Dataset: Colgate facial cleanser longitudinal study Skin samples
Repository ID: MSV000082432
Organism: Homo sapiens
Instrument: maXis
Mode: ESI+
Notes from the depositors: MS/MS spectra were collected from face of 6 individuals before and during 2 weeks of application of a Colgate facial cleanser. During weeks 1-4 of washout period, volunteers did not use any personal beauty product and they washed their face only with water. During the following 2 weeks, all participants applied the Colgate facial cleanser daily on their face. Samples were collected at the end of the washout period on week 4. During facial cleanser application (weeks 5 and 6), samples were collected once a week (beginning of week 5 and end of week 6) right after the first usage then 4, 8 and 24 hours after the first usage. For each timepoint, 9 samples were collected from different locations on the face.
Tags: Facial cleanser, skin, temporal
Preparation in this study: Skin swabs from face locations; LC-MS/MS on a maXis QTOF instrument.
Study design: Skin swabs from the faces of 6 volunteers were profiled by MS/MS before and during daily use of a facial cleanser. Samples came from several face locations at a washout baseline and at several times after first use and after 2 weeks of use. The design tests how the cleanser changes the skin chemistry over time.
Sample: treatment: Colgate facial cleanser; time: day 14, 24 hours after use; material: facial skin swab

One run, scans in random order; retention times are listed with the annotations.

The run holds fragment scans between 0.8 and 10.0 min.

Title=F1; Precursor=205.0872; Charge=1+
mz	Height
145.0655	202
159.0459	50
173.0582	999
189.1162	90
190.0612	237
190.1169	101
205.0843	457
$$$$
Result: Assigned ions: 173.0582 C11H9O2+, 145.0655 C10H9O+. Ion formula C12H13O3+; adduct and structure open. Estimated probability 1.00. RT = 3.1 min

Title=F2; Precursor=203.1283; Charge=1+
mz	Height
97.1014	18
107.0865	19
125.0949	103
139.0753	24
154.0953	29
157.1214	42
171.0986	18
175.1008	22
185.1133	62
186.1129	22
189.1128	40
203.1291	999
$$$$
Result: Peaks explained: 189.1128 C9H17O4+, 157.1214 C9H17O2+, 139.0753 C8H11O2+, 125.0949 C8H13O+. Likely formula C10H18O4 ([M+H]+, ion C10H19O4+). Estimated probability 0.94. RT = 3.9 min.
Structure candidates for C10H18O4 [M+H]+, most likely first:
- 0.45 COC(=O)CCCCCCCC(=O)O
- 0.21 Sebacic acid, O=C(O)CCCCCCCCC(=O)O
- 0.34 not listed

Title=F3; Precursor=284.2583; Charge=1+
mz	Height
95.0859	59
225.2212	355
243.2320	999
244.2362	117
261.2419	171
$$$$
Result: Fragments: 243.2320 C15H31O2+, 225.2212 C15H29O+. Ion formula C17H34NO2+; adduct and structure open. Estimated probability 0.94. RT = 7.3 min

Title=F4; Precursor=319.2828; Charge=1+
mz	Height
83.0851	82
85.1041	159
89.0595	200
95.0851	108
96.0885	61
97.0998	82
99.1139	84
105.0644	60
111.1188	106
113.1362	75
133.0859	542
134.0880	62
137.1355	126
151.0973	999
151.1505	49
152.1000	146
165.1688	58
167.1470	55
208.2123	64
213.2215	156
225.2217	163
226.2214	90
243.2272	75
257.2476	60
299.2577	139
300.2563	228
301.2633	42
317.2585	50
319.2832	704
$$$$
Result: Peaks explained: 225.2217 C15H29O+, 213.2215 C14H29O+, 151.0973 C6H15O4+, 95.0851 C7H11+. Likely formula C18H38O4 ([M+H]+, ion C18H39O4+). Class: Organooxygen compounds. Estimated probability 0.94. RT = 6.7 min.
Structure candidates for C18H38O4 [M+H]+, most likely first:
- 0.30 Triethylene Glycol Monododecyl Ether, CCCCCCCCCCCCOCCOCCOCCO
- 0.70 not listed

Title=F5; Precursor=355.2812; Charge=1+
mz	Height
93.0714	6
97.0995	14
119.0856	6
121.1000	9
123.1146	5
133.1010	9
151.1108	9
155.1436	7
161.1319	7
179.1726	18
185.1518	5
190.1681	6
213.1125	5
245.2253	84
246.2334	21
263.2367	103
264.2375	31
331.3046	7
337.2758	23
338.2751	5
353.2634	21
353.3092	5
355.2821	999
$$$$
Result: Fragments: 337.2758 C21H37O3+, 263.2367 C18H31O+, 245.2253 C18H29+, 151.1108 C10H15O+, 133.1010 C10H13+, 121.1000 C9H13+. Ion formula C21H39O4+; adduct and structure open. Estimated probability 1.00. RT = 7.1 min

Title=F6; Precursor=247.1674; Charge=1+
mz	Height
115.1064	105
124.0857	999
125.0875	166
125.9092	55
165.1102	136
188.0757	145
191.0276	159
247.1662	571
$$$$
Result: Ion formula C12H19N6+; adduct and structure open. Estimated probability 0.92. RT = 8.7 min

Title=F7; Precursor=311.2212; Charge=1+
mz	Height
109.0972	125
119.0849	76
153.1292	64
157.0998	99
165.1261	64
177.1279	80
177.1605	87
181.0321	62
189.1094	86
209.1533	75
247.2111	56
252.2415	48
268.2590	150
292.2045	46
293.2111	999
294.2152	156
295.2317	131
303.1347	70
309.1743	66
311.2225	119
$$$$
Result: Fragments: 293.2111 C18H29O3+, 157.0998 C12H13+. Likely formula C18H30O4 ([M+H]+, ion C18H31O4+). Estimated probability 0.97. RT = 5.7 min

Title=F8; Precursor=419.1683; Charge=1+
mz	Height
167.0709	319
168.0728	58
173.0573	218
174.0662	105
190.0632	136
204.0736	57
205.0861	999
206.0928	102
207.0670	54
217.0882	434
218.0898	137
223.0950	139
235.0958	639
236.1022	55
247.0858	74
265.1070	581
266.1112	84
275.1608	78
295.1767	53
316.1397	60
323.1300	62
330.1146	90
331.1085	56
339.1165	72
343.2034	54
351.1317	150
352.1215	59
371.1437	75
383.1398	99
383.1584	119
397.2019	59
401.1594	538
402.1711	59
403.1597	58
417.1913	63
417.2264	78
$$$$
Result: Main product ions: 401.1594 C22H25O7+, 265.1070 C14H17O5+, 235.0958 C13H15O4+, 223.0950 C12H15O4+, 205.0861 C12H13O3+, 167.0709 C9H11O3+. [M+H]+ of C22H26O8: syringaresinol, COc1cc(C2OCC3C(c4cc(OC)c(O)c(OC)c4)OCC23)cc(OC)c1O, or an isomer much like it. Estimated probability 0.93. RT = 3.7 min.
Structure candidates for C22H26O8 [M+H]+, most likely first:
- 0.41 syringaresinol, COc1cc(C2OCC3C(c4cc(OC)c(O)c(OC)c4)OCC23)cc(OC)c1O
- 0.59 not listed

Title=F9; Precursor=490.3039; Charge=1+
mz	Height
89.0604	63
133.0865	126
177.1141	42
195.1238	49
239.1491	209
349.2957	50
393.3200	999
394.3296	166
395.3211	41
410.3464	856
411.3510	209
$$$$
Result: Likely formula C21H44O9S ([M+NH4]+, ion C21H48NO9S+). Estimated probability 0.94. RT = 5.6 min.
Structure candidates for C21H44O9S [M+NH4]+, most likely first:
- 0.17 CCCCCCCCCCCOCCOCCOCCOCCOCCOS(=O)(=O)O (in silico)
- 0.83 not listed

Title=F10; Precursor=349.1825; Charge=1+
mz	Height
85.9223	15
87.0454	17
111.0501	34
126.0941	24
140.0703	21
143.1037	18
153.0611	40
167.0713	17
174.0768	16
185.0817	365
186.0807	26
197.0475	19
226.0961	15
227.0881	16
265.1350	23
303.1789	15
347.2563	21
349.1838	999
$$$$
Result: C14H30O8, seen as [M+Na]+; assigned to heptaethylene glycol, OCCOCCOCCOCCOCCOCCOCCO. Class: Organooxygen compounds. This ion alone may not settle the call. Estimated probability 0.93. RT = 2.3 min
